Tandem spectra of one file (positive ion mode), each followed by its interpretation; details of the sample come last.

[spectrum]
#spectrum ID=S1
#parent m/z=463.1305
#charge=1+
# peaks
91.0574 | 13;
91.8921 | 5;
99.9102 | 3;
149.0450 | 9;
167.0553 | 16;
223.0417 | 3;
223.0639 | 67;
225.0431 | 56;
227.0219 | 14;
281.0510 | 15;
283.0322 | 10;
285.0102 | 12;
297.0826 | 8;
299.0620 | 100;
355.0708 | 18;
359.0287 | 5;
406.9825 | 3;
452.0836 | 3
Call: [M+H-2H2O]+ of C23H25F3N2O5S; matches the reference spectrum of CC1CN(c2ccc(OC(F)(F)F)cc2)CC(C)N1S(=O)(=O)c1cccc2c1CC(C(=O)O)C2. Isomers are not excluded. Retention time: 649 s.
Assigned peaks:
- 355.0708: C19H13F2N2OS+ loss of C4H9FO2
- 299.0620: C16H9F2N2O2+ loss of C7H13FOS
- 297.0826: C20H10FN2+ loss of C3H12F2O3S
- 91.0574: C4H11S+

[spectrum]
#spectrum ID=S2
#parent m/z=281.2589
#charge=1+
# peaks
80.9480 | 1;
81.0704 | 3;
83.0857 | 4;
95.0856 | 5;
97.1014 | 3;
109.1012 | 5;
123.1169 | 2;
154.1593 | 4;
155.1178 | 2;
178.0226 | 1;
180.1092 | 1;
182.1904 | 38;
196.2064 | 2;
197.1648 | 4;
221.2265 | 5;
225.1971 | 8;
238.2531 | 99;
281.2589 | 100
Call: The ion is C17H33N2O+. Retention time: 633 s.
Assigned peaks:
- 281.2589: C17H33N2O+ precursor
- 238.2531: C16H32N+ loss of HNCO
- 225.1971: C13H25N2O+ loss of C4H8
- 221.2265: C16H29+ loss of CH4N2O
- 197.1648: C11H21N2O+ loss of C6H12
- 182.1904: C12H24N+ loss of C5H9NO
- 154.1593: C10H20N+ loss of C7H13NO
- 109.1012: C8H13+ loss of C9H20N2O
- 95.0856: C7H11+ loss of C10H22N2O
- 83.0857: C6H11+ loss of C11H22N2O

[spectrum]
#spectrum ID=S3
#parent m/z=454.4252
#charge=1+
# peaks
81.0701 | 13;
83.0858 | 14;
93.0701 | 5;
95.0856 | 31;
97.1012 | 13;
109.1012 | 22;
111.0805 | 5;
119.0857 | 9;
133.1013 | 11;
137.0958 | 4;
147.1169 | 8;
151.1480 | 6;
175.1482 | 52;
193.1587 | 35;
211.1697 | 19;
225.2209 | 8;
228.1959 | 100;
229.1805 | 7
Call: Best ion formula, uncertain: C28H56NO3+. Retention time: 643 s.
Assigned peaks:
- 229.1805: C13H25O3+
- 228.1959: C13H26NO2+
- 225.2209: C15H29O+
- 211.1697: C13H23O2+
- 193.1587: C13H21O+
- 175.1482: C13H19+
- 151.1480: C11H19+
- 147.1169: C11H15+
- 137.0958: C9H13O+
- 133.1013: C10H13+
- 119.0857: C9H11+
- 111.0805: C7H11O+
- 109.1012: C8H13+
- 97.1012: C7H13+
- 95.0856: C7H11+
- 93.0701: C7H9+
- 83.0858: C6H11+
- 81.0701: C6H9+

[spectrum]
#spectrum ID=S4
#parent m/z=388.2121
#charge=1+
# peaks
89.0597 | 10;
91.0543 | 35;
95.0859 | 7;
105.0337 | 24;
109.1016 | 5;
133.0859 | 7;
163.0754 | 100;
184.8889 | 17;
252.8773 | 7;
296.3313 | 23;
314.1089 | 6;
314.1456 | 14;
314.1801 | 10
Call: The ion is C22H30NO5+. Retention time: 620 s.
Assigned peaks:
- 163.0754: C10H11O2+
- 109.1016: C8H13+
- 105.0337: C7H5O+
- 95.0859: C7H11+
- 91.0543: C7H7+

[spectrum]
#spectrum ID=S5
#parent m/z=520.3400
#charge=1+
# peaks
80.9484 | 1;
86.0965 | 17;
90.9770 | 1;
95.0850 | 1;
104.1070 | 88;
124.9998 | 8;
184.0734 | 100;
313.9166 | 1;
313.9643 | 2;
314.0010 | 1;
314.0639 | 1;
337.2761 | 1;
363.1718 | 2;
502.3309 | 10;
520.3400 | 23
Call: Fragments are those of a lysophosphatidylcholine. Mass fits LPC 18:2, C26H50NO7P, as [M+H]+. The chain is known only by its carbons and double bonds. Retention time: 591 s.
Assigned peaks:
- 520.3400: C26H51NO7P+ precursor
- 502.3309: C26H49NO6P+ loss of H2O
- 184.0734: C5H15NO4P+
- 124.9998: C2H6O4P+
- 104.1070: C5H14NO+
- 86.0965: C5H12N+

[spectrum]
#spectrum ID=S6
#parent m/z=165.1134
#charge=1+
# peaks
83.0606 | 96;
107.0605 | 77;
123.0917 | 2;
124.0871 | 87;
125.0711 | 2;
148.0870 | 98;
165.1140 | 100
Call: The ion is C8H13N4+. Retention time: 779 s.
Assigned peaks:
- 165.1140: C8H13N4+ precursor
- 148.0870: C8H10N3+ loss of NH3
- 124.0871: C6H10N3+ loss of C2H3N
- 107.0605: C6H7N2+ loss of C2H6N2
- 83.0606: C4H7N2+ loss of C4H6N2

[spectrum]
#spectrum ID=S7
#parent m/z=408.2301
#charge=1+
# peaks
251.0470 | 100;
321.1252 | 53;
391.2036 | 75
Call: Likely formula C22H31O4P ([M+NH4]+, ion C22H35NO4P+). Likely class: Organic phosphoric acids and derivatives. Retention time: 552 s.
Assigned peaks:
- 391.2036: C22H32O4P+ loss of NH3
- 321.1252: C17H22O4P+ loss of C5H13N
- 251.0470: C12H12O4P+ loss of C10H23N

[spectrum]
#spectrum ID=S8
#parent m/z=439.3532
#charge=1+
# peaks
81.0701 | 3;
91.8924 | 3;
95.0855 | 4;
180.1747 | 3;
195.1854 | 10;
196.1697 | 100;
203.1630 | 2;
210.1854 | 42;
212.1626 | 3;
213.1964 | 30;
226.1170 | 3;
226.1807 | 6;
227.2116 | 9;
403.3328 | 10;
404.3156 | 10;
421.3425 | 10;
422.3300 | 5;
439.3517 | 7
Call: The ion is C25H47N2O4+. Retention time: 571 s.
Assigned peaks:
- 439.3517: C25H47N2O4+ precursor
- 421.3425: C25H45N2O3+ loss of H2O
- 404.3156: C25H42NO3+ loss of H2O + NH3
- 403.3328: C25H43N2O2+ loss of 2 H2O
- 227.2116: C13H27N2O+
- 226.1807: C13H24NO2+
- 213.1964: C12H25N2O+
- 210.1854: C13H24NO+
- 196.1697: C12H22NO+
- 195.1854: C12H23N2+

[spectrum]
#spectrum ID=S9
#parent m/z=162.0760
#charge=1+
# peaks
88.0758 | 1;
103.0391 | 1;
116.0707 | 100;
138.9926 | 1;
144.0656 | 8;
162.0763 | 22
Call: Likely formula C6H11NO4 ([M+H]+, ion C6H12NO4+). Retention time: 779 s.
Assigned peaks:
- 162.0763: C6H12NO4+ precursor
- 144.0656: C6H10NO3+ loss of H2O
- 116.0707: C5H10NO2+ loss of CH2O2

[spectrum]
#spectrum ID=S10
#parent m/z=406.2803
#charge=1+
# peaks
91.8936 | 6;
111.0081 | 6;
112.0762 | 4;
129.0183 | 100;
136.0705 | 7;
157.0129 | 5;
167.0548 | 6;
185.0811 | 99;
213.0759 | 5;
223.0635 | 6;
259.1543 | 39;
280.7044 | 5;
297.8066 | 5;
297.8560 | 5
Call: Likely formula C20H36O7 ([M+NH4]+, ion C20H40NO7+). Likely class: Carboxylic acids and derivatives. Retention time: 626 s.
Chance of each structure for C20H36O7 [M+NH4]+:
- CCCCCCOC(=O)C(O)(CC(=O)OCCCC)CC(=O)OCCCC (28%)
- CCCCCCOC(=O)CC(O)(CC(=O)OCCCC)C(=O)OCCCC (in silico) (15%)
- tributyl 2-ethoxypropane-1,2,3-tricarboxylate, CCCCOC(=O)CC(CC(=O)OCCCC)(OCC)C(=O)OCCCC (4%)
- other (53%)
Assigned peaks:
- 259.1543: C13H23O5+ loss of C7H17NO2
- 213.0759: C10H13O5+ loss of C10H27NO2
- 185.0811: C9H13O4+
- 167.0548: C5H11O6+
- 157.0129: C6H5O5+
- 129.0183: C5H5O4+
- 111.0081: C5H3O3+

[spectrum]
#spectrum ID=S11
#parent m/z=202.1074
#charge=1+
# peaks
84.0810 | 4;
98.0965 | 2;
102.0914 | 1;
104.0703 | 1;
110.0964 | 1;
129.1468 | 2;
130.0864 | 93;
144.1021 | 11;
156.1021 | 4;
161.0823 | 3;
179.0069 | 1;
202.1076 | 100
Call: The ion is C9H16NO4+. Retention time: 778 s.
Assigned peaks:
- 202.1076: C9H16NO4+ precursor
- 156.1021: C8H14NO2+ loss of CH2O2
- 144.1021: C7H14NO2+ loss of C2H2O2
- 130.0864: C6H12NO2+ loss of C3H4O2
- 84.0810: C5H10N+ loss of C4H6O4

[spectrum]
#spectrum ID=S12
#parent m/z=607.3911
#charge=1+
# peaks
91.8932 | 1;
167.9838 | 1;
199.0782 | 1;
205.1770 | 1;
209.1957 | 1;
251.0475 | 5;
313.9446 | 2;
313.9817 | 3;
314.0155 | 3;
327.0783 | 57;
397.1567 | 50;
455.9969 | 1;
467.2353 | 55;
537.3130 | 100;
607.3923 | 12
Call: Likely formula C38H55O4P ([M+H]+, ion C38H56O4P+). Likely class: Organic phosphoric acids and derivatives. Retention time: 749 s.
Chance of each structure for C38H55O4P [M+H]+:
- CCC(C)(C)c1ccc(OP(=O)(Oc2ccccc2)Oc2ccc(C(C)(C)CC)cc2C(C)(C)CC)c(C(C)(C)CC)c1 (in silico) (11%)
- CCC(C)(C)c1ccc(OP(=O)(Oc2ccc(C(C)(C)CC)cc2)Oc2ccc(C(C)(C)CC)cc2C(C)(C)CC)cc1 (in silico) (5%)
- other (84%)
Assigned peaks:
- 607.3923: C38H56O4P+ precursor
- 537.3130: C33H46O4P+ loss of C5H10
- 467.2353: C28H36O4P+ loss of C10H20
- 397.1567: C23H26O4P+
- 327.0783: C18H16O4P+
- 251.0475: C12H12O4P+

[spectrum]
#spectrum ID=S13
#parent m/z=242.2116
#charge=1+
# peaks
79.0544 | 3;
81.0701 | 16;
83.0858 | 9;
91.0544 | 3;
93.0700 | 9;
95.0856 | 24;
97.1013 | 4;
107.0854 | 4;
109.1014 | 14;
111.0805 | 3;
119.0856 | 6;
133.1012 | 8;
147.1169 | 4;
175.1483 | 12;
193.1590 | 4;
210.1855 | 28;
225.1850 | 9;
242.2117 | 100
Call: The ion is C14H28NO2+. Retention time: 551 s.
Assigned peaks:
- 242.2117: C14H28NO2+ precursor
- 225.1850: C14H25O2+ loss of NH3
- 210.1855: C13H24NO+ loss of CH4O
- 193.1590: C13H21O+ loss of CH7NO
- 175.1483: C13H19+ loss of CH9NO2
- 147.1169: C11H15+ loss of C3H13NO2
- 133.1012: C10H13+ loss of C4H15NO2
- 119.0856: C9H11+ loss of C5H17NO2
- 111.0805: C7H11O+ loss of C7H17NO
- 109.1014: C8H13+ loss of C6H15NO2
- 107.0854: C8H11+ loss of C6H17NO2
- 97.1013: C7H13+ loss of C7H15NO2
- 95.0856: C7H11+ loss of C7H17NO2
- 93.0700: C7H9+ loss of C7H19NO2
- 91.0544: C7H7+ loss of C7H21NO2
- 83.0858: C6H11+ loss of C8H17NO2
- 81.0701: C6H9+ loss of C8H19NO2
- 79.0544: C6H7+ loss of C8H21NO2

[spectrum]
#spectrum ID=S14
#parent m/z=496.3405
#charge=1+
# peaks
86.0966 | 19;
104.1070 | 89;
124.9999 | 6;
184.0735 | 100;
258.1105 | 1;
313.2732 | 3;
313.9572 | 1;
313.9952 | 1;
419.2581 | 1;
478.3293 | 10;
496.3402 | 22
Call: Lipid: LPC 16:0 (C24H50NO7P, [M+H]+). Retention time: 601 s.
Assigned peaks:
- 496.3402: C24H51NO7P+ precursor
- 478.3293: C24H49NO6P+ loss of H2O
- 184.0735: C5H15NO4P+
- 124.9999: C2H6O4P+
- 104.1070: C5H14NO+
- 86.0966: C5H12N+

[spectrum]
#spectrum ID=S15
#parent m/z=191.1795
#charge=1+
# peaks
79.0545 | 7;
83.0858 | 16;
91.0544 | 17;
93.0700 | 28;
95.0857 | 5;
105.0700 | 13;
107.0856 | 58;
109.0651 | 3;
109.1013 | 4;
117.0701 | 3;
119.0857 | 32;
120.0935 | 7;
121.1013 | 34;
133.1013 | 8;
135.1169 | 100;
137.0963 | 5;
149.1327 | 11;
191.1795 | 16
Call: The ion is C14H23+. Retention time: 570 s.
Assigned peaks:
- 191.1795: C14H23+ precursor
- 149.1327: C11H17+ loss of C3H6
- 135.1169: C10H15+ loss of C4H8
- 133.1013: C10H13+ loss of C4H10
- 121.1013: C9H13+ loss of C5H10
- 119.0857: C9H11+ loss of C5H12
- 109.1013: C8H13+ loss of C6H10
- 107.0856: C8H11+ loss of C6H12
- 105.0700: C8H9+ loss of C6H14
- 95.0857: C7H11+ loss of C7H12
- 93.0700: C7H9+ loss of C7H14
- 91.0544: C7H7+ loss of C7H16
- 83.0858: C6H11+ loss of C8H12
- 79.0545: C6H7+ loss of C8H16

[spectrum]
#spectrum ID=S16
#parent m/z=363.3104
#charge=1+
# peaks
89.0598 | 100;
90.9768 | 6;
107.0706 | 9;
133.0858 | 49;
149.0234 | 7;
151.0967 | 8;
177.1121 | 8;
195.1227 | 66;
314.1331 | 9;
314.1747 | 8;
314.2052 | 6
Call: Likely formula C20H42O5 ([M+H]+, ion C20H43O5+). Likely class: Organooxygen compounds. Retention time: 644 s.
Chance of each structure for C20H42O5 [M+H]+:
- 3,6,9,12-Tetraoxatetracosan-1-ol, CCCCCCCCCCCCOCCOCCOCCOCCO (30%)
- 2-[2-[2-(2-dodecan-2-yloxyethoxy)ethoxy]ethoxy]ethanol, CCCCCCCCCCC(C)OCCOCCOCCOCCO (8%)
- other (62%)
Assigned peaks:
- 195.1227: C8H19O5+ loss of C12H24
- 151.0967: C6H15O4+
- 107.0706: C4H11O3+

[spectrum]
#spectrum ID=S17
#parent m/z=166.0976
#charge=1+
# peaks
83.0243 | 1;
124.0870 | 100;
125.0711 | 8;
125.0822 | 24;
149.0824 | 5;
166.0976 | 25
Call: Likely formula C8H11N3O ([M+H]+, ion C8H12N3O+). Likely class: Organonitrogen compounds. Retention time: 730 s.
Chance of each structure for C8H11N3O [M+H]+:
- N-(2,5-dimethylpyrimidin-4-yl)acetamide, CC(=O)Nc1nc(C)ncc1C (in silico) (8%)
- N-(2,6-dimethylpyrimidin-4-yl)acetamide, CC(=O)Nc1cc(C)nc(C)n1 (in silico) (6%)
- N-(4,6-dimethylpyrimidin-2-yl)acetamide, CC(=O)Nc1nc(C)cc(C)n1 (6%)
- other (80%)
Assigned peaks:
- 166.0976: C8H12N3O+ precursor
- 125.0711: C6H9N2O+ loss of C2H3N
- 124.0870: C6H10N3+ loss of C2H2O

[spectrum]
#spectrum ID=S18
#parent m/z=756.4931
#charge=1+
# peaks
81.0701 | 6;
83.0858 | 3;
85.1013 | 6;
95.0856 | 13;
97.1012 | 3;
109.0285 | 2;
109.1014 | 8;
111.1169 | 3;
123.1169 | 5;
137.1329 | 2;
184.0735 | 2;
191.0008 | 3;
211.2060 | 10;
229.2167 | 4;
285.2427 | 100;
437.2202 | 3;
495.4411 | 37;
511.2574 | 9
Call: Level 3: SQDG 14:0_14:0 | C37H70O12S | [M+NH4]+. Retention time: 781 s.
Assigned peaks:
- 511.2574: C23H43O10S+
- 495.4411: C31H59O4+
- 285.2427: C17H33O3+
- 229.2167: C14H29O2+
- 211.2060: C14H27O+
- 123.1169: C9H15+
- 109.1014: C8H13+
- 95.0856: C7H11+
- 85.1013: C6H13+
- 81.0701: C6H9+

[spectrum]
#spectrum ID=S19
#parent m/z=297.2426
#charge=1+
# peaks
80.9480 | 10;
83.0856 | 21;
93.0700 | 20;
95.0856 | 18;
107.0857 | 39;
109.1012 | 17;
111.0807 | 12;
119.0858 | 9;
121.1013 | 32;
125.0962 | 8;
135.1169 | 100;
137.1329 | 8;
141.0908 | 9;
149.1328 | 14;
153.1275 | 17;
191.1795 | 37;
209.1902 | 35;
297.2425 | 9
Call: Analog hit: FA 14:1 methyl ester | [M+H]+ | delta +56.0262 | +C3H4O. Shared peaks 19, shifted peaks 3. Ion C18H33O3+, neutral C18H32O3. The link is tentative. Retention time: 570 s.
Assigned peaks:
- 297.2425: C18H33O3+ precursor
- 209.1902: C14H25O+ loss of C4H8O2
- 191.1795: C14H23+ loss of C4H10O3
- 153.1275: C10H17O+ loss of C8H16O2
- 149.1328: C11H17+ loss of C7H16O3
- 137.1329: C10H17+ loss of C8H16O3
- 135.1169: C10H15+ loss of C8H18O3
- 125.0962: C8H13O+ loss of C10H20O2
- 121.1013: C9H13+ loss of C9H20O3
- 111.0807: C7H11O+ loss of C11H22O2
- 109.1012: C8H13+ loss of C10H20O3
- 107.0857: C8H11+ loss of C10H22O3
- 95.0856: C7H11+
- 93.0700: C7H9+
- 83.0856: C6H11+

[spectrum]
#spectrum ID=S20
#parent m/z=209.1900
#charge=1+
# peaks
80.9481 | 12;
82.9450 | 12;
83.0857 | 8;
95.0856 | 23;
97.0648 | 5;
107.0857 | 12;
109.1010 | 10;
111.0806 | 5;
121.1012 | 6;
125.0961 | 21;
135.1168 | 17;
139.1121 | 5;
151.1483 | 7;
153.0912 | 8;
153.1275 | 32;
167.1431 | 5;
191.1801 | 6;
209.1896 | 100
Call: The ion is C14H25O+. Possibly an in-source product of S19. Retention time: 574 s.
Assigned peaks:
- 209.1896: C14H25O+ precursor
- 191.1801: C14H23+ loss of H2O
- 167.1431: C11H19O+ loss of C3H6
- 153.1275: C10H17O+ loss of C4H8
- 151.1483: C11H19+ loss of C3H6O
- 139.1121: C9H15O+ loss of C5H10
- 135.1168: C10H15+ loss of C4H10O
- 125.0961: C8H13O+ loss of C6H12
- 121.1012: C9H13+ loss of C5H12O
- 111.0806: C7H11O+ loss of C7H14
- 109.1010: C8H13+ loss of C6H12O
- 107.0857: C8H11+ loss of C6H14O
- 97.0648: C6H9O+ loss of C8H16
- 95.0856: C7H11+ loss of C7H14O
- 83.0857: C6H11+ loss of C8H14O

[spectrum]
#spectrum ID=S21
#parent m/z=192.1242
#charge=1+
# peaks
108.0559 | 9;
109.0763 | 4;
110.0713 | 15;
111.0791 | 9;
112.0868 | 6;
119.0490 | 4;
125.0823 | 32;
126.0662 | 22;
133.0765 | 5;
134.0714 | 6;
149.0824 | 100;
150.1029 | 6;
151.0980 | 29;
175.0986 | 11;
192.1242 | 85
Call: The ion is C9H14N5+. Retention time: 683 s.
Assigned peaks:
- 192.1242: C9H14N5+ precursor
- 175.0986: C9H11N4+ loss of NH3
- 151.0980: C7H11N4+ loss of C2H3N
- 150.1029: C8H12N3+ loss of CH2N2
- 149.0824: C7H9N4+ loss of C2H5N
- 134.0714: C7H8N3+ loss of C2H6N2
- 133.0765: C8H9N2+ loss of CH5N3
- 125.0823: C5H9N4+ loss of C4H5N
- 112.0868: C5H10N3+ loss of C4H4N2
- 110.0713: C5H8N3+ loss of C4H6N2
- 109.0763: C6H9N2+ loss of C3H5N3
- 108.0559: C5H6N3+ loss of C4H8N2

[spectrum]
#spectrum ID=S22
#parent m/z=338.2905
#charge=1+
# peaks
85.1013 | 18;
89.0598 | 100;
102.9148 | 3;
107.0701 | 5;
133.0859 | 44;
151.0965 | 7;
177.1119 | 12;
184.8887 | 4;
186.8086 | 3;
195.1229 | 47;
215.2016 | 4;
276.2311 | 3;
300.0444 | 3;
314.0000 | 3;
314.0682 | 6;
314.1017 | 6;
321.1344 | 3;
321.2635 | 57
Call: Likely formula C17H36O5 ([M+NH4]+, ion C17H40NO5+). Likely class: Organooxygen compounds. Retention time: 594 s.
Chance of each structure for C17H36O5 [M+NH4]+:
- 2-[2-[2-(2-nonoxyethoxy)ethoxy]ethoxy]ethanol, CCCCCCCCCOCCOCCOCCOCCO (34%)
- 2-[2-[2-[2-(7-methyloctoxy)ethoxy]ethoxy]ethoxy]ethanol, CC(C)CCCCCCOCCOCCOCCOCCO (6%)
- other (60%)
Assigned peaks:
- 321.2635: C17H37O5+ loss of NH3
- 195.1229: C8H19O5+ loss of C9H21N
- 151.0965: C6H15O4+ loss of C11H25NO
- 107.0701: C4H11O3+
- 85.1013: C6H13+

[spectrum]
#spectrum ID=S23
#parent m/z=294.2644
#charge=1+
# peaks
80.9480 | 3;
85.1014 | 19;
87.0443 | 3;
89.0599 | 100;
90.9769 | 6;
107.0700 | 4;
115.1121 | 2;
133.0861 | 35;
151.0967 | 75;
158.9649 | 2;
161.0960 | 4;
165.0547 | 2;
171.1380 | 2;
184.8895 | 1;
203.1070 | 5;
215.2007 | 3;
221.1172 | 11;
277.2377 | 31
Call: Likely formula C15H32O4 ([M+NH4]+, ion C15H36NO4+). Retention time: 593 s.
Chance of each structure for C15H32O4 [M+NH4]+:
- 2-[2-(2-nonoxyethoxy)ethoxy]ethanol, CCCCCCCCCOCCOCCOCCO (45%)
- 2-[2-[2-(7-methyloctoxy)ethoxy]ethoxy]ethanol, CC(C)CCCCCCOCCOCCOCCO (4%)
- other (51%)
Assigned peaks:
- 277.2377: C15H33O4+ loss of NH3
- 151.0967: C6H15O4+ loss of C9H21N
- 107.0700: C4H11O3+ loss of C11H25NO
- 85.1014: C6H13+

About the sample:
MS platform: Q Exactive
Run type: blank
Method: Q Exactive LC-MS
Title: 220420 PlumesBlooms EnvMetabOrbi
Accession: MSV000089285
